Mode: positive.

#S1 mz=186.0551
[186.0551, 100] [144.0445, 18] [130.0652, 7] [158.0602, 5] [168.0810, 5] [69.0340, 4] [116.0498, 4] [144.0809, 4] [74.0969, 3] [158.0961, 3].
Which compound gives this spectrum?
Composition C11H8NO2+; not identified further. (p = 0.99). RT = 188 s.
Peak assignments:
186.0551 = precursor
158.0602 = C10H8NO+ loss of CO
144.0445 = C9H6NO+ loss of C2H2O
130.0652 = C9H8N+ loss of C2O2
116.0498 = C8H6N+ loss of C3H2O2

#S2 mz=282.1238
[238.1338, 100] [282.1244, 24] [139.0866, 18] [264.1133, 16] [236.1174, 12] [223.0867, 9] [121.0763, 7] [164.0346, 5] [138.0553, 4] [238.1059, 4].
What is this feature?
Composition C16H16N3O2+; not identified further. Class: Indoles and derivatives. (p = 1.00). RT = 189 s.
Peak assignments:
282.1244 = precursor
264.1133 = C16H14N3O+ loss of H2O
238.1338 = C15H16N3+ loss of CO2
223.0867 = C14H11N2O+ loss of C2H5NO
139.0866 = C7H11N2O+ loss of C9H5NO
138.0553 = C7H8NO2+ loss of C9H8N2
121.0763 = C7H9N2+ loss of C9H7NO2

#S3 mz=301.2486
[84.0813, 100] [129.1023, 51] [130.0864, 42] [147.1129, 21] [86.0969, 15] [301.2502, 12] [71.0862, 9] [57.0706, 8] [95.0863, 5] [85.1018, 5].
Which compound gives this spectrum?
C16H32N2O3, seen as [M+H]+. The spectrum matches Lys-C10:0, CCCCCCCCCC(=O)NC(CCCCN)C(=O)O (MSI level 2). The spectrum does not separate it from C10:0 N-Acyl Lysine (CCCCCCCCCC(=O)NCCCCC(N)C(=O)O). RT = 189 s.
Peak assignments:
301.2502 = precursor
147.1129 = C6H15N2O2+ loss of C10H18O
130.0864 = C6H12NO2+ loss of C10H21NO
129.1023 = C6H13N2O+ loss of C10H20O2
95.0863 = C7H11+
85.1018 = C6H13+
84.0813 = C5H10N+
71.0862 = C5H11+
57.0706 = C4H9+

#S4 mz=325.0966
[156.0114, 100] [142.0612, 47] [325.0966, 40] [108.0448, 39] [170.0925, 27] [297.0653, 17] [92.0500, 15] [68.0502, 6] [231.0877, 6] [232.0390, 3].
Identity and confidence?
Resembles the [M+H]+ spectrum of sulfacytine (CCn1ccc(NS(=O)(=O)c2ccc(N)cc2)nc1=O, m/z 295.0859); the precursor differs by +CH2O. Ion C13H17N4O4S+, neutral C13H16N4O4S. The scaffold is a hypothesis. RT = 190 s.
Peak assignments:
325.0966 = precursor
170.0925 = C7H12N3O2+ loss of C6H5NO2S
156.0114 = C6H6NO2S+ loss of C7H11N3O2
142.0612 = C5H8N3O2+ loss of C8H9NO2S
108.0448 = C6H6NO+
92.0500 = C6H6N+
68.0502 = C4H6N+

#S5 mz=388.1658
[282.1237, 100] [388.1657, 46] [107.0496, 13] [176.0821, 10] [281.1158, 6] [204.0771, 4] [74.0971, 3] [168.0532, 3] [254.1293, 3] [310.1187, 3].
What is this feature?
Best ion formula, uncertain: C23H22N3O3+. (p = 0.83). RT = 190 s.
Peak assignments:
388.1657 = precursor
282.1237 = C16H16N3O2+ loss of C7H6O
204.0771 = C10H10N3O2+ loss of C13H12O
176.0821 = C9H10N3O+
107.0496 = C7H7O+

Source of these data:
Source: Bacillus subtilis
Run details: treatment: sulfadimethoxine
Study: ChemProp2-Xenobiotic Metabolism
